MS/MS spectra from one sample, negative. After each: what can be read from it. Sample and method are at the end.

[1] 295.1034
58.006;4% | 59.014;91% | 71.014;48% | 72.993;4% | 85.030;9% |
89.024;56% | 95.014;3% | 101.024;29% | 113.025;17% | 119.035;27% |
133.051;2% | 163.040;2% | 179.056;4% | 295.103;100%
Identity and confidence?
C11H19O9-; most likely C11H20O9 as [M-H]-. No structure assigned. Energy setting: 27.5.
Peaks:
  59.014 C2H3O2-
  71.014 C3H3O2-
  85.030 C4H5O2-
  89.024 C3H5O3-
  101.024 C4H5O3- (loss of C7H14O6)
  113.025 C5H5O3- (loss of C6H14O6)
  119.035 C4H7O4- (loss of C7H12O5)
  179.056 C6H11O6- (loss of C5H8O3)
  295.103 precursor

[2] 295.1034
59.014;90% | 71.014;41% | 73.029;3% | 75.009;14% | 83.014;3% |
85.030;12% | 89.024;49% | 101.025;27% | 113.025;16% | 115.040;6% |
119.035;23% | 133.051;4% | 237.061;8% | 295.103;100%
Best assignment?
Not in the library, but it fragments like Trehalose (OCC1OC(OC2OC(CO)C(O)C(O)C2O)C(O)C(O)C1O) offset by -46.0055 = -CH2O2. 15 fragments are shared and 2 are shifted. Ion C11H19O9-, neutral C11H20O9. Energy setting: 27.5.
Peaks:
  59.014 C2H3O2-
  71.014 C3H3O2-
  73.029 C3H5O2-
  83.014 C4H3O2-
  85.030 C4H5O2-
  89.024 C3H5O3-
  101.025 C4H5O3- (loss of C7H14O6)
  113.025 C5H5O3- (loss of C6H14O6)
  115.040 C5H7O3- (loss of C6H12O6)
  119.035 C4H7O4- (loss of C7H12O5)
  133.051 C5H9O4- (loss of C6H10O5)
  295.103 precursor

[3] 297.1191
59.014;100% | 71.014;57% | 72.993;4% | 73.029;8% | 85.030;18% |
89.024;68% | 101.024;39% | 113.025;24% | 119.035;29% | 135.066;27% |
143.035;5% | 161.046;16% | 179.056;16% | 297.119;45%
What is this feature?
The ion is C11H21O9-. Energy setting: 27.5.
Peaks:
  59.014 C2H3O2-
  71.014 C3H3O2-
  72.993 C2HO3-
  73.029 C3H5O2-
  85.030 C4H5O2-
  89.024 C3H5O3-
  101.024 C4H5O3- (loss of C7H16O6)
  113.025 C5H5O3- (loss of C6H16O6)
  119.035 C4H7O4- (loss of C7H14O5)
  135.066 C5H11O4- (loss of C6H10O5)
  143.035 C6H7O4- (loss of C5H14O5)
  161.046 C6H9O5- (loss of C5H12O4)
  179.056 C6H11O6- (loss of C5H10O3)
  297.119 precursor

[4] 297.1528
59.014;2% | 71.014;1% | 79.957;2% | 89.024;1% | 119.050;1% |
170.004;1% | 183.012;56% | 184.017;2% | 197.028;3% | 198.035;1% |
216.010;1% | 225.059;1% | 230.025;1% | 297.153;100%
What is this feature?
C16H25O3S-; most likely C16H26O3S as [M-H]-. No structure assigned. Energy setting: 27.5.
Peaks:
  183.012 C8H7O3S- (loss of C8H18)
  197.028 C9H9O3S- (loss of C7H16)
  297.153 precursor
Ranked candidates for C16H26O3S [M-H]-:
  4-decan-3-ylbenzenesulfonic acid, CCCCCCCC(CC)c1ccc(S(=O)(=O)O)cc1 (0.19)
  4-decan-2-ylbenzenesulfonic acid, CCCCCCCCC(C)c1ccc(S(=O)(=O)O)cc1 (0.07)
  4-decylbenzenesulfonic acid, CCCCCCCCCCc1ccc(S(=O)(=O)O)cc1 (0.05)
  4-decan-5-ylbenzenesulfonic acid, CCCCCC(CCCC)c1ccc(S(=O)(=O)O)cc1 (0.04)
  C10-LAS, CCCCCCC(CCC)c1ccc(S(=O)(=O)O)cc1 (0.04)
  other (0.61)

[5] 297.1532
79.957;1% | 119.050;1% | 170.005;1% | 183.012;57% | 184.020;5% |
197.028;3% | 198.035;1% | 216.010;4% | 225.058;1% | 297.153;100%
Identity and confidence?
C16H25O3S-; most likely C16H26O3S as [M-H]-. No structure assigned. Energy setting: 27.5.
Peaks:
  183.012 C8H7O3S- (loss of C8H18)
  197.028 C9H9O3S- (loss of C7H16)
  297.153 precursor
Ranked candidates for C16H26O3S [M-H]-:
  4-decan-3-ylbenzenesulfonic acid, CCCCCCCC(CC)c1ccc(S(=O)(=O)O)cc1 (0.19)
  4-decan-2-ylbenzenesulfonic acid, CCCCCCCCC(C)c1ccc(S(=O)(=O)O)cc1 (0.07)
  4-decylbenzenesulfonic acid, CCCCCCCCCCc1ccc(S(=O)(=O)O)cc1 (0.05)
  4-decan-5-ylbenzenesulfonic acid, CCCCCC(CCCC)c1ccc(S(=O)(=O)O)cc1 (0.04)
  C10-LAS, CCCCCCC(CCC)c1ccc(S(=O)(=O)O)cc1 (0.04)
  other (0.61)

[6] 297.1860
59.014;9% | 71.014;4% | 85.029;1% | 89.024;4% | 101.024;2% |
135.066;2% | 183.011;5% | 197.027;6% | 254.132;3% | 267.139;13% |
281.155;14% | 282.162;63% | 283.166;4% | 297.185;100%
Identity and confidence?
C20H25O2-; most likely C20H26O2 as [M-H]-. No structure assigned. Energy setting: 27.5.
Peaks:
  59.014 C2H3O2-
  71.014 C3H3O2-
  267.139 C18H19O2- (loss of C2H6)
  281.155 C19H21O2- (loss of CH4)
  282.162 C19H22O2-•
  297.185 precursor

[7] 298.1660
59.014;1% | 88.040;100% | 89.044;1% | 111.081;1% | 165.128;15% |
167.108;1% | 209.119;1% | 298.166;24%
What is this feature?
C15H24NO5-; most likely C15H25NO5 as [M-H]-. No structure assigned. Energy setting: 27.5.
Peaks:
  88.040 C3H6NO2-
  165.128 C11H17O- (loss of C4H7NO4)
  298.166 precursor

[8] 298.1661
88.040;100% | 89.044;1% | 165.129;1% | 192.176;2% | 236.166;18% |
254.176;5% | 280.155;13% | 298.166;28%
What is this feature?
C15H24NO5-; most likely C15H25NO5 as [M-H]-. No structure assigned. Energy setting: 27.5.
Peaks:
  88.040 C3H6NO2-
  236.166 C14H22NO2- (loss of CH2O3)
  254.176 C14H24NO3- (loss of CO2)
  280.155 C15H22NO4- (loss of H2O)
  298.166 precursor
Ranked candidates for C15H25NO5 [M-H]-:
  CC(NC(=O)CCCCCCCC1CCC(=O)O1)C(=O)O (in silico) (0.13)
  other (0.87)

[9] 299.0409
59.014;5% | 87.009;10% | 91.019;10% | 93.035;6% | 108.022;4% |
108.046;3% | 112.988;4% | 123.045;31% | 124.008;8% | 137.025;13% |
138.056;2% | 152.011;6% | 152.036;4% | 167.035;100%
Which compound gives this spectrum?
C12H11O9-; most likely C12H12O9 as [M-H]-. No structure assigned. Energy setting: 27.5.
Peaks:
  59.014 C2H3O2-
  87.009 C3H3O3-
  93.035 C6H5O-
  112.988 C4HO4- (loss of C8H10O5)
  123.045 C7H7O2- (loss of C5H4O7)
  137.025 C7H5O3- (loss of C5H6O6)
  167.035 C8H7O4- (loss of C4H4O5)

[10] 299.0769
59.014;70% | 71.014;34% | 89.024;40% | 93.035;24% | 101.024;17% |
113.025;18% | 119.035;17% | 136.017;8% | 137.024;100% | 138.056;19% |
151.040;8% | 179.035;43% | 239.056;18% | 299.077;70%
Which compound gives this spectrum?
The ion is C13H15O8-. Energy setting: 27.5.
Peaks:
  59.014 C2H3O2-
  71.014 C3H3O2-
  89.024 C3H5O3-
  93.035 C6H5O-
  101.024 C4H5O3- (loss of C9H10O5)
  113.025 C5H5O3- (loss of C8H10O5)
  119.035 C4H7O4- (loss of C9H8O4)
  137.024 C7H5O3- (loss of C6H10O5)
  151.040 C8H7O3- (loss of C5H8O5)
  179.035 C9H7O4- (loss of C4H8O4)
  239.056 C11H11O6- (loss of C2H4O2)
  299.077 precursor

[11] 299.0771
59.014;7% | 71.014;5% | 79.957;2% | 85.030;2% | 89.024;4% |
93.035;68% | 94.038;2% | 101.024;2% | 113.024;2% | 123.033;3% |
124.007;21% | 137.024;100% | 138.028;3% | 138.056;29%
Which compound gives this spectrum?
C13H15O8-; most likely C13H16O8 as [M-H]-. No structure assigned. Energy setting: 27.5.
Peaks:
  59.014 C2H3O2-
  71.014 C3H3O2-
  89.024 C3H5O3-
  93.035 C6H5O-
  137.024 C7H5O3- (loss of C6H10O5)
Ranked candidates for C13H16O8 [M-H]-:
  Benzoic acid + 1O, O-Hex, O=C(O)c1ccc(OC2OC(CO)C(O)C(O)C2O)cc1 (0.15)
  other (0.85)

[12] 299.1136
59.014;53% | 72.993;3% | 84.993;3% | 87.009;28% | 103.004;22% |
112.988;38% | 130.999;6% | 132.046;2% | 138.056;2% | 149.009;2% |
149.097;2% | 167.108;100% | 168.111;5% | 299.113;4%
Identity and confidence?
C14H19O7-; most likely C14H20O7 as [M-H]-. No structure assigned. Energy setting: 27.5.
Peaks:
  59.014 C2H3O2-
  87.009 C3H3O3-
  103.004 C3H3O4- (loss of C11H16O3)
  112.988 C4HO4- (loss of C10H18O3)
  130.999 C4H3O5- (loss of C10H16O2)
  167.108 C10H15O2- (loss of C4H4O5)
  299.113 precursor

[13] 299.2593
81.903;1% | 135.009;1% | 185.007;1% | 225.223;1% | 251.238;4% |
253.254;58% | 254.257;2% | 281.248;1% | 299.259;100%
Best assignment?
The ion is C18H35O3-. Energy setting: 27.5.
Peaks:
  251.238 C17H31O- (loss of CH4O2)
  253.254 C17H33O- (loss of CH2O2)
  299.259 precursor

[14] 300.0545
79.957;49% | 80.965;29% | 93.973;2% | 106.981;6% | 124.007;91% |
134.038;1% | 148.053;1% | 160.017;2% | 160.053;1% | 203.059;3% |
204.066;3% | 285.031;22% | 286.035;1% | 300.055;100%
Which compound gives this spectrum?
C12H14NO6S-; most likely C12H15NO6S as [M-H]-. No structure assigned. Likely class: Cinnamic acids and derivatives. Energy setting: 27.5.
Peaks:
  80.965 HO3S-
  106.981 C2H3O3S- (loss of C10H11NO3)
  124.007 C2H6NO3S- (loss of C10H8O3)
  285.031 C11H11NO6S-•
  300.055 precursor
Ranked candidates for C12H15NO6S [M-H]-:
  COc1cc(C=CC(=O)NCCS(=O)(=O)O)ccc1O (in silico) (0.06)
  COc1ccc(C=CC(=O)NCCS(=O)(=O)O)cc1O (in silico) (0.04)
  other (0.90)

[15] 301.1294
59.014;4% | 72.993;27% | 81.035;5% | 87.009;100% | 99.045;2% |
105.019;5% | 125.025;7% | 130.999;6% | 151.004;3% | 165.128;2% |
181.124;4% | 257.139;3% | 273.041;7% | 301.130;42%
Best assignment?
C14H21O7-; most likely C14H22O7 as [M-H]-. No structure assigned. Energy setting: 27.5.
Peaks:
  72.993 C2HO3-
  81.035 C5H5O-
  87.009 C3H3O3-
  105.019 C3H5O4- (loss of C11H16O3)
  125.025 C6H5O3- (loss of C8H16O4)
  130.999 C4H3O5- (loss of C10H18O2)
  181.124 C11H17O2- (loss of C3H4O5)
  301.130 precursor

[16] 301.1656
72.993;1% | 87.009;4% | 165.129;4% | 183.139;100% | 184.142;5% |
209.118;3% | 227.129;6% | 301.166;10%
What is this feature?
C15H25O6-; most likely C15H26O6 as [M-H]-. No structure assigned. Energy setting: 27.5.
Peaks:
  87.009 C3H3O3-
  183.139 C11H19O2- (loss of C4H6O4)
  227.129 C12H19O4- (loss of C3H6O2)
  301.166 precursor

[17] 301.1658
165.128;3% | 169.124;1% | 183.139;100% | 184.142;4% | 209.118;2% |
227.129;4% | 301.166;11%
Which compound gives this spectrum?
C15H25O6-; most likely C15H26O6 as [M-H]-. No structure assigned. Energy setting: 27.5.
Peaks:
  183.139 C11H19O2- (loss of C4H6O4)
  227.129 C12H19O4- (loss of C3H6O2)
  301.166 precursor

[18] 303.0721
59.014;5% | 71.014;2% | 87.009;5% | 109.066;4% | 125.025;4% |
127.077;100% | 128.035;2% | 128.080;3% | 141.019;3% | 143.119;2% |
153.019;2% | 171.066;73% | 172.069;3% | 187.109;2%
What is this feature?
Ion formula probably C12H15O9-. Energy setting: 27.5.
Peaks:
  59.014 C2H3O2-
  87.009 C3H3O3-
  125.025 C6H5O3- (loss of C6H10O6)
  127.077 C7H11O2- (loss of C5H4O7)
  171.066 C8H11O4- (loss of C4H4O5)

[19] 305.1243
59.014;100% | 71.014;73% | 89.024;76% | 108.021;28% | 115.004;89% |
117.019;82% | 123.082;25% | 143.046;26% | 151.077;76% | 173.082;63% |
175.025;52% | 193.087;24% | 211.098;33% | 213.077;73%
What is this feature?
The ion is C13H21O8-. Energy setting: 27.5.
Peaks:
  59.014 C2H3O2-
  71.014 C3H3O2-
  89.024 C3H5O3-
  108.021 C6H4O2-•
  115.004 C4H3O4- (loss of C9H18O4)
  117.019 C4H5O4- (loss of C9H16O4)
  123.082 C8H11O- (loss of C5H10O7)
  151.077 C9H11O2- (loss of C4H10O6)
  173.082 C8H13O4- (loss of C5H8O4)
  175.025 C6H7O6- (loss of C7H14O2)
  193.087 C11H13O3- (loss of C2H8O5)
  211.098 C11H15O4- (loss of C2H6O4)
  213.077 C10H13O5- (loss of C3H8O3)

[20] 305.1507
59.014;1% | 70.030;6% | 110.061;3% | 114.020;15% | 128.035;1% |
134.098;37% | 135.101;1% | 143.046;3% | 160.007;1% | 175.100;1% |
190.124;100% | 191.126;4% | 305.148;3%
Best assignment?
C16H21N2O4-; most likely C16H22N2O4 as [M-H]-. No structure assigned. Energy setting: 27.5.
Peaks:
  70.030 C3H4NO-
  114.020 C4H4NO3- (loss of C12H17NO)
  134.098 C9H12N- (loss of C7H9NO4)
  190.124 C12H16NO- (loss of C4H5NO3)
  305.148 precursor

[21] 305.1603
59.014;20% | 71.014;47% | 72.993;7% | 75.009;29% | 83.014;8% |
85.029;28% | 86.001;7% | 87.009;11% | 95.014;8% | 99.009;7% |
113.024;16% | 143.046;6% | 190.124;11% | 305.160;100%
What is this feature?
C14H25O7-; most likely C14H26O7 as [M-H]-. No structure assigned. Energy setting: 27.5.
Peaks:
  59.014 C2H3O2-
  71.014 C3H3O2-
  72.993 C2HO3-
  75.009 C2H3O3-
  83.014 C4H3O2-
  85.029 C4H5O2-
  87.009 C3H3O3-
  95.014 C5H3O2-
  99.009 C4H3O3-
  113.024 C5H5O3- (loss of C9H20O4)
  305.160 precursor
Ranked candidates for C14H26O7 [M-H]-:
  6-(2-ethylhexoxy)-3,4,5-trihydroxyoxane-2-carboxylic acid, CCCCC(CC)COC1OC(C(=O)O)C(O)C(O)C1O (0.06)
  3,4,5-trihydroxy-6-octoxyoxane-2-carboxylic acid, CCCCCCCCOC1OC(C(=O)O)C(O)C(O)C1O (in silico) (0.04)
  other (0.90)

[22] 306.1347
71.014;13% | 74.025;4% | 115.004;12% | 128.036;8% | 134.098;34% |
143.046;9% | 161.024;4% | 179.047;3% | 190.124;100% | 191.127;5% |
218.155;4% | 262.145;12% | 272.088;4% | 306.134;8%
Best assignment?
C16H20NO5-; most likely C16H21NO5 as [M-H]-. No structure assigned. Likely class: Carboxylic acids and derivatives. Energy setting: 27.5.
Peaks:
  71.014 C3H3O2-
  74.025 C2H4NO2-
  115.004 C4H3O4- (loss of C12H17NO)
  128.036 C5H6NO3- (loss of C11H14O2)
  134.098 C9H12N- (loss of C7H8O5)
  161.024 C9H5O3- (loss of C7H15NO2)
  190.124 C12H16NO- (loss of C4H4O4)
  262.145 C15H20NO3- (loss of CO2)
  306.134 precursor
Ranked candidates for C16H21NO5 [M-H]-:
  CCC(=O)N(c1c(C)cccc1CC)C(CC(=O)O)C(=O)O (in silico) (0.17)
  other (0.83)

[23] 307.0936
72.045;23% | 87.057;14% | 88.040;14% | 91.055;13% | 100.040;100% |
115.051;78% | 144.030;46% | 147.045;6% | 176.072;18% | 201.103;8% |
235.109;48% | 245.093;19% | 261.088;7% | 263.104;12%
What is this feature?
The ion is C14H15N2O6-. Energy setting: 27.5.
Peaks:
  72.045 C3H6NO-
  87.057 C3H7N2O-
  88.040 C3H6NO2-
  91.055 C7H7-
  100.040 C4H6NO2-
  115.051 C4H7N2O2- (loss of C10H8O4)
  144.030 C5H6NO4- (loss of C9H9NO2)
  147.045 C9H7O2- (loss of C5H8N2O4)
  176.072 C10H10NO2- (loss of C4H5NO4)
  201.103 C12H13N2O- (loss of C2H2O5)
  235.109 C12H15N2O3- (loss of C2O3)
  245.093 C13H13N2O3- (loss of CH2O3)
  261.088 C13H13N2O4- (loss of CH2O2)
  263.104 C13H15N2O4- (loss of CO2)

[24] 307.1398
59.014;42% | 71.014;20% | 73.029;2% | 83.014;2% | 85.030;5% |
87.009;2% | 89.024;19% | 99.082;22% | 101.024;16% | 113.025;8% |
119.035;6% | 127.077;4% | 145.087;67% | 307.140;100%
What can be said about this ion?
C13H23O8-; most likely C13H24O8 as [M-H]-. No structure assigned. Energy setting: 27.5.
Peaks:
  59.014 C2H3O2-
  71.014 C3H3O2-
  85.030 C4H5O2-
  89.024 C3H5O3-
  99.082 C6H11O-
  101.024 C4H5O3-
  113.025 C5H5O3- (loss of C8H18O5)
  119.035 C4H7O4- (loss of C9H16O4)
  127.077 C7H11O2- (loss of C6H12O6)
  145.087 C7H13O3- (loss of C6H10O5)
  307.140 precursor

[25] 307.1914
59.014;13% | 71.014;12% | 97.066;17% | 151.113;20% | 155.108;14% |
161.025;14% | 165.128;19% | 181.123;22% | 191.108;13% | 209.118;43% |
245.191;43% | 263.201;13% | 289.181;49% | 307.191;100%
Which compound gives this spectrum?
The ion is C18H27O4-. Energy setting: 27.5.
Peaks:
  59.014 C2H3O2-
  71.014 C3H3O2-
  97.066 C6H9O-
  151.113 C10H15O- (loss of C8H12O3)
  155.108 C9H15O2- (loss of C9H12O2)
  161.025 C9H5O3- (loss of C9H22O)
  165.128 C11H17O- (loss of C7H10O3)
  181.123 C11H17O2- (loss of C7H10O2)
  191.108 C12H15O2- (loss of C6H12O2)
  209.118 C12H17O3- (loss of C6H10O)
  245.191 C17H25O- (loss of CH2O3)
  263.201 C17H27O2- (loss of CO2)
  289.181 C18H25O3- (loss of H2O)
  307.191 precursor

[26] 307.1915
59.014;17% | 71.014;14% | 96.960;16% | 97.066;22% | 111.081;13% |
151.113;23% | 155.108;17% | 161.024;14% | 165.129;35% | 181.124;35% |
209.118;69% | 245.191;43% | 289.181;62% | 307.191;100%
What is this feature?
The ion is C18H27O4-. Energy setting: 27.5.
Peaks:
  59.014 C2H3O2-
  71.014 C3H3O2-
  97.066 C6H9O-
  111.081 C7H11O- (loss of C11H16O3)
  151.113 C10H15O- (loss of C8H12O3)
  155.108 C9H15O2- (loss of C9H12O2)
  161.024 C9H5O3- (loss of C9H22O)
  165.129 C11H17O- (loss of C7H10O3)
  181.124 C11H17O2- (loss of C7H10O2)
  209.118 C12H17O3- (loss of C6H10O)
  245.191 C17H25O- (loss of CH2O3)
  289.181 C18H25O3- (loss of H2O)
  307.191 precursor

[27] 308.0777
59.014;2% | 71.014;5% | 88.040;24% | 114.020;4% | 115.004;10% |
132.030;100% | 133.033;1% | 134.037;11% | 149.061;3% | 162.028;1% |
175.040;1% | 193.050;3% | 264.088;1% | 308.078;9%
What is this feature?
C14H14NO7-; most likely C14H15NO7 as [M-H]-. No structure assigned. Energy setting: 27.5.
Peaks:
  71.014 C3H3O2-
  88.040 C3H6NO2-
  114.020 C4H4NO3- (loss of C10H10O4)
  115.004 C4H3O4- (loss of C10H11NO3)
  132.030 C4H6NO4- (loss of C10H8O3)
  308.078 precursor
Ranked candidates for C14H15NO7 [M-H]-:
  Feruloylaspartic acid, COc1cc(C=CC(=O)NC(CC(=O)O)C(=O)O)ccc1O (0.34)
  other (0.66)

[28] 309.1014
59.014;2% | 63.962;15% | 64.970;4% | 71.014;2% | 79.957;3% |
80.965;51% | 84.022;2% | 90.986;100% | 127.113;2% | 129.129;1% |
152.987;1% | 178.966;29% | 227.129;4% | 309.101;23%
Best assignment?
C12H21O7S-; most likely C12H22O7S as [M-H]-. No structure assigned. Energy setting: 27.5.
Peaks:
  80.965 HO3S-
  90.986 C2H3O2S-
  178.966 C4H3O6S- (loss of C8H18O)
  309.101 precursor
Ranked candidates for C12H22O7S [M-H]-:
  4-(2-ethylhexoxy)-4-oxo-2-sulfobutanoic acid, CCCCC(CC)COC(=O)CC(C(=O)O)S(=O)(=O)O (0.16)
  4-(2-ethylhexoxy)-4-oxo-3-sulfobutanoic acid, CCCCC(CC)COC(=O)C(CC(=O)O)S(=O)(=O)O (0.12)
  4-octoxy-4-oxo-3-sulfobutanoic acid, CCCCCCCCOC(=O)C(CC(=O)O)S(=O)(=O)O (0.08)
  4-octan-2-yloxy-4-oxo-3-sulfobutanoic acid, CCCCCCC(C)OC(=O)C(CC(=O)O)S(=O)(=O)O (0.05)
  other (0.59)

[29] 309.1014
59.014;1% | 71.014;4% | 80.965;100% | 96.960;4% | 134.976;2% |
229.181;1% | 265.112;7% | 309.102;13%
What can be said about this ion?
C12H21O7S-; most likely C12H22O7S as [M-H]-. No structure assigned. Likely class: Fatty Acyls. Energy setting: 27.5.
Peaks:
  80.965 HO3S-
  96.960 HO4S-
  265.112 C11H21O5S- (loss of CO2)
  309.102 precursor

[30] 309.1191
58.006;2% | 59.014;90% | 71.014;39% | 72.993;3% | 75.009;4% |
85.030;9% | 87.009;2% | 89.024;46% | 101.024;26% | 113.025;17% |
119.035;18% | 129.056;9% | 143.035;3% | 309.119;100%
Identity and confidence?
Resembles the [M-H]- spectrum of Trehalose (OCC1OC(OC2OC(CO)C(O)C(O)C2O)C(O)C(O)C1O, m/z 341.1089); the precursor differs by -O2. 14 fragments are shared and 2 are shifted. Formula C12H22O9, [M-H]-. Most simply two oxygens fewer, position undetermined. Energy setting: 27.5.
Peaks:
  59.014 C2H3O2-
  71.014 C3H3O2-
  72.993 C2HO3-
  85.030 C4H5O2-
  87.009 C3H3O3-
  89.024 C3H5O3-
  101.024 C4H5O3-
  113.025 C5H5O3- (loss of C7H16O6)
  119.035 C4H7O4- (loss of C8H14O5)
  129.056 C6H9O3- (loss of C6H12O6)
  143.035 C6H7O4- (loss of C6H14O5)
  309.119 precursor

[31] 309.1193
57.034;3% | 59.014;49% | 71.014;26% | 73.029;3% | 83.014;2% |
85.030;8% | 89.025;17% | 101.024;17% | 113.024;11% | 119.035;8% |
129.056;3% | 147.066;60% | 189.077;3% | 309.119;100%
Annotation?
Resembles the [M-H]- spectrum of Melibiose (OCC1OC(OCC2OC(O)C(O)C(O)C2O)C(O)C(O)C1O, m/z 341.1089); the precursor differs by -O2. (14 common, 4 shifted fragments) That gives C12H22O9 ([M-H]-). Reads as two oxygens fewer. Treat the relationship as a lead only. Energy setting: 27.5.
Peaks:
  57.034 C3H5O-
  59.014 C2H3O2-
  71.014 C3H3O2-
  73.029 C3H5O2-
  83.014 C4H3O2-
  85.030 C4H5O2-
  89.025 C3H5O3-
  101.024 C4H5O3-
  113.024 C5H5O3- (loss of C7H16O6)
  119.035 C4H7O4- (loss of C8H14O5)
  129.056 C6H9O3- (loss of C6H12O6)
  147.066 C6H11O4- (loss of C6H10O5)
  189.077 C8H13O5- (loss of C4H8O4)
  309.119 precursor

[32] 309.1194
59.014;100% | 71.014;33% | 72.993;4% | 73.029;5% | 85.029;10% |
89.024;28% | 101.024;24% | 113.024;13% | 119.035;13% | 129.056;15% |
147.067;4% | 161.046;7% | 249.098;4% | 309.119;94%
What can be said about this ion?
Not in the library, but it fragments like Trehalose (OCC1OC(OC2OC(CO)C(O)C(O)C2O)C(O)C(O)C1O) offset by -31.9898 = -O2. (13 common, 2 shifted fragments) Ion C12H21O9-, neutral C12H22O9. Suggests two oxygens fewer. Energy setting: 27.5.
Peaks:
  59.014 C2H3O2-
  71.014 C3H3O2-
  72.993 C2HO3-
  73.029 C3H5O2-
  85.029 C4H5O2-
  89.024 C3H5O3-
  101.024 C4H5O3-
  113.024 C5H5O3- (loss of C7H16O6)
  119.035 C4H7O4- (loss of C8H14O5)
  129.056 C6H9O3- (loss of C6H12O6)
  147.067 C6H11O4- (loss of C6H10O5)
  161.046 C6H9O5- (loss of C6H12O4)
  309.119 precursor

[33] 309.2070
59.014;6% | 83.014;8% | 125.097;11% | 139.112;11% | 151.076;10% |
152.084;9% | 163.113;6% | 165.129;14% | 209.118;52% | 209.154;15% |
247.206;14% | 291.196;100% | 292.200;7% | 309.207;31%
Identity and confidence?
The ion is C18H29O4-. Energy setting: 27.5.
Peaks:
  59.014 C2H3O2-
  83.014 C4H3O2-
  125.097 C8H13O- (loss of C10H16O3)
  139.112 C9H15O- (loss of C9H14O3)
  151.076 C9H11O2- (loss of C9H18O2)
  163.113 C11H15O- (loss of C7H14O3)
  165.129 C11H17O- (loss of C7H12O3)
  209.118 C12H17O3- (loss of C6H12O)
  209.154 C13H21O2- (loss of C5H8O2)
  247.206 C17H27O- (loss of CH2O3)
  291.196 C18H27O3- (loss of H2O)
  309.207 precursor

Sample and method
Source given for the study: Tamarindus indica
MS platform: Q Exactive
Study: Reference metabolome of Tamarindus indica, several tissues, redundant spectra removed
